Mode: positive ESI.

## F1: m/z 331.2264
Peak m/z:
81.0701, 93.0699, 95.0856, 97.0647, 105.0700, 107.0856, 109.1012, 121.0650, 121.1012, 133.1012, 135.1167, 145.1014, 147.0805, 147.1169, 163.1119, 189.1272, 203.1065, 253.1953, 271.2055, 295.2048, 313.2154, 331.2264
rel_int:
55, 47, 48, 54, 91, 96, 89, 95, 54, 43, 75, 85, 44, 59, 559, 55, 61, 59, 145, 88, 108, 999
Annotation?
Likely formula C21H30O3 ([M+H]+, ion C21H31O3+). Retention 295 s.
Structure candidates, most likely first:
  CC(=O)C1(O)CCC2C3CCC4CC(O)CCC4(C)C3C(=O)CC21C as [M+H-H2O]+: 0.18
  CC(=O)OC1CCC2C3C(=O)C=C4CCCCC4(C)C3CCC12C as [M+H]+: 0.16
  COC(=O)C1(C)CCCC2(C)C3CC4C(=O)CC3(C=C4C)CCC12 as [M+H]+: 0.10
  CC12CCC(=O)CC1=CCC1C2C(=O)CC2(C)C(CCO)CCC12 as [M+H]+: 0.04
  CC(=O)OC1CCC2(C)C3=CC(=O)C4(C)CCCC4C3CCC2C1 as [M+H]+: 0.03
  not listed: 0.49
Peaks:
  81.0701 = C6H9+
  93.0699 = C7H9+
  95.0856 = C7H11+
  97.0647 = C6H9O+
  105.0700 = C8H9+
  107.0856 = C8H11+
  109.1012 = C8H13+
  121.0650 = C8H9O+
  121.1012 = C9H13+
  133.1012 = C10H13+
  135.1167 = C10H15+
  145.1014 = C11H13+
  147.0805 = C10H11O+
  147.1169 = C11H15+
  163.1119 = C11H15O+
  189.1272 = C13H17O+
  203.1065 = C13H15O2+
  253.1953 = C19H25+
  271.2055 = C19H27O+
  295.2048 = C21H27O+
  313.2154 = C21H29O2+
  331.2264 = precursor

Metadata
Organism or sample type: Rattus norvegicus
Instrument: maXis
Method: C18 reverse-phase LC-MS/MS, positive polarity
Material: feces
Study: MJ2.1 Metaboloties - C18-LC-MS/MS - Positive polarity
